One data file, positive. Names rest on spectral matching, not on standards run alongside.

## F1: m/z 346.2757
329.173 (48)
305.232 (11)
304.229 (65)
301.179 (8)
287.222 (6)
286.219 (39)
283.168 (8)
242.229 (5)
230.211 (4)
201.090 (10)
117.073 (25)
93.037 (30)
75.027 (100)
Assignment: No confident match or formula. Eluted at 8.7 min.

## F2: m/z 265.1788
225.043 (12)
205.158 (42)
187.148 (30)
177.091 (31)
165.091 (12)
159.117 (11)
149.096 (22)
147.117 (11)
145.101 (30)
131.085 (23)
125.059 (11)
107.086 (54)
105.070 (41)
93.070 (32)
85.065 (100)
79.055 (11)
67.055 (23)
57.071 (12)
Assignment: Ion formula C16H25O3+; adduct and structure open. Eluted at 8.7 min.
Fragment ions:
  m/z 205.158 C14H21O+ loss of C2H4O2
  m/z 187.148 C14H19+ loss of C2H6O3
  m/z 177.091 C11H13O2+ loss of C5H12O
  m/z 165.091 C10H13O2+
  m/z 159.117 C12H15+
  m/z 149.096 C10H13O+
  m/z 147.117 C11H15+
  m/z 145.101 C11H13+
  m/z 131.085 C10H11+
  m/z 125.059 C7H9O2+
  m/z 107.086 C8H11+
  m/z 105.070 C8H9+
  m/z 93.070 C7H9+
  m/z 85.065 C5H9O+
  m/z 79.055 C6H7+
  m/z 67.055 C5H7+
  m/z 57.071 C4H9+

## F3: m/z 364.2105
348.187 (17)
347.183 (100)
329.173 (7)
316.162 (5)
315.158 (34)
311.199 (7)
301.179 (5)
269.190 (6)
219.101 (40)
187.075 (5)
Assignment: Ion C20H30NO5+, likely [M+NH4]+ of C20H26O5; structure open. Eluted at 8.7 min.
Fragment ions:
  m/z 347.183 C20H27O5+ loss of NH3
  m/z 329.173 C20H25O4+ loss of H2O + NH3
  m/z 315.158 C19H23O4+ loss of CH7NO
  m/z 301.179 C19H25O3+ loss of CH5NO2
  m/z 269.190 C19H25O+ loss of CH5NO4
  m/z 219.101 C13H15O3+
  m/z 187.075 C12H11O2+
Structure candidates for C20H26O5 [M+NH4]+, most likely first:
  COC(=O)C1(C)CCCC2(C)c3cc(OC)c(C(=O)O)cc3CCC12: 0.07
  COC(=O)c1cc(O)cc2c1CCC1C(C)(C(=O)OC)CCCC21C: 0.06
  not listed: 0.87

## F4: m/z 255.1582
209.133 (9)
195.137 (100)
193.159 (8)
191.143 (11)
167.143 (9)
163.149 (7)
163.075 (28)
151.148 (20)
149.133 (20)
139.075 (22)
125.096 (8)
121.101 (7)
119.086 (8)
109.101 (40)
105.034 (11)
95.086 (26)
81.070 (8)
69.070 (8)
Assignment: Ion formula C14H23O4+; adduct and structure open. Eluted at 8.8 min.
Fragment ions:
  m/z 195.137 C12H19O2+ loss of C2H4O2
  m/z 193.159 C13H21O+ loss of CH2O3
  m/z 191.143 C13H19O+ loss of CH2O2 + H2O
  m/z 167.143 C11H19O+ loss of C3H4O3
  m/z 163.149 C12H19+ loss of C2H4O4
  m/z 151.148 C11H19+
  m/z 149.133 C11H17+
  m/z 139.075 C8H11O2+
  m/z 125.096 C8H13O+
  m/z 121.101 C9H13+
  m/z 119.086 C9H11+
  m/z 109.101 C8H13+
  m/z 105.034 C7H5O+
  m/z 95.086 C7H11+
  m/z 81.070 C6H9+
  m/z 69.070 C5H9+

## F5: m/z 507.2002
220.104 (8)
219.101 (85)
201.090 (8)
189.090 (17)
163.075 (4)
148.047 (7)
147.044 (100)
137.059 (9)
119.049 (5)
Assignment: Lariciresinol p-coumarate, C29H30O8, [M+H]+, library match (level 2). SMILES COc1cc(CC2COC(c3ccc(O)c(OC)c3)C2COC(=O)C=Cc2ccc(O)cc2)ccc1O. Eluted at 8.8 min.
Fragment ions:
  m/z 219.101 C13H15O3+
  m/z 201.090 C13H13O2+
  m/z 189.090 C12H13O2+
  m/z 163.075 C10H11O2+
  m/z 147.044 C9H7O2+ coumaroyl acylium
  m/z 137.059 C8H9O2+ (piece *Cc1ccc(O)c(OC)c1)
  m/z 119.049 C8H7O+ (piece *C=Cc1ccc(O)cc1)

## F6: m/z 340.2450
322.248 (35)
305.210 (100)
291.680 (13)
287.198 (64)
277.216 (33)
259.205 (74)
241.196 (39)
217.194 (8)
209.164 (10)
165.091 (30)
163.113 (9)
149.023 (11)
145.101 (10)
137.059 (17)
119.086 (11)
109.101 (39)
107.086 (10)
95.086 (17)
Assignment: Ion C19H34NO4+, likely [M+NH4]+ of C19H30O4; structure open. Eluted at 8.8 min.
Fragment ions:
  m/z 305.210 C19H29O3+ loss of H2O + NH3
  m/z 277.216 C18H29O2+ loss of CH5NO2
  m/z 259.205 C18H27O+ loss of CH7NO3
  m/z 241.196 C18H25+ loss of CH9NO4
  m/z 217.194 C16H25+
  m/z 165.091 C10H13O2+
  m/z 149.023 C8H5O3+
  m/z 145.101 C11H13+
  m/z 137.059 C8H9O2+
  m/z 119.086 C9H11+
  m/z 109.101 C8H13+
  m/z 107.086 C8H11+
  m/z 95.086 C7H11+

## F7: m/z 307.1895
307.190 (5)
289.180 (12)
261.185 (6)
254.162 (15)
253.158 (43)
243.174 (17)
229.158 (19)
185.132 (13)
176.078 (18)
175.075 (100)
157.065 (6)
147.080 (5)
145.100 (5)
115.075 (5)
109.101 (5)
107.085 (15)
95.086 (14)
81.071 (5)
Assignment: Ion formula C18H27O4+; adduct and structure open. Eluted at 8.8 min.
Fragment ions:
  m/z 307.190 C18H27O4+ (precursor)
  m/z 289.180 C18H25O3+ loss of H2O
  m/z 261.185 C17H25O2+ loss of CH2O2
  m/z 253.158 C18H21O+ loss of 3 H2O
  m/z 243.174 C17H23O+ loss of CH2O2 + H2O
  m/z 229.158 C16H21O+ loss of C2H6O3
  m/z 185.132 C14H17+
  m/z 175.075 C11H11O2+
  m/z 157.065 C11H9O+
  m/z 147.080 C10H11O+
  m/z 145.100 C11H13+
  m/z 115.075 C6H11O2+
  m/z 109.101 C8H13+
  m/z 107.085 C8H11+
  m/z 95.086 C7H11+
  m/z 81.071 C6H9+

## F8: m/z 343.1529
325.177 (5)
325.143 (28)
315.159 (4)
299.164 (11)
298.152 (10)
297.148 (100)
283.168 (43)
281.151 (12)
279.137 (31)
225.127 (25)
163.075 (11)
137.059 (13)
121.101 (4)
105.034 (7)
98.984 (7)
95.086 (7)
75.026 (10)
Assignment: Ion formula C20H23O5+; adduct and structure open. Eluted at 8.8 min.
Fragment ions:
  m/z 325.143 C20H21O4+ loss of H2O
  m/z 315.159 C19H23O4+ loss of CO
  m/z 299.164 C19H23O3+ loss of CO2
  m/z 297.148 C19H21O3+ loss of CH2O2
  m/z 279.137 C19H19O2+ loss of CH2O2 + H2O
  m/z 225.127 C16H17O+
  m/z 163.075 C10H11O2+
  m/z 137.059 C8H9O2+
  m/z 121.101 C9H13+
  m/z 105.034 C7H5O+
  m/z 95.086 C7H11+

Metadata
Listed for the study as a whole: Bacteria, Fungi
Acquired on: Q Exactive Plus
Study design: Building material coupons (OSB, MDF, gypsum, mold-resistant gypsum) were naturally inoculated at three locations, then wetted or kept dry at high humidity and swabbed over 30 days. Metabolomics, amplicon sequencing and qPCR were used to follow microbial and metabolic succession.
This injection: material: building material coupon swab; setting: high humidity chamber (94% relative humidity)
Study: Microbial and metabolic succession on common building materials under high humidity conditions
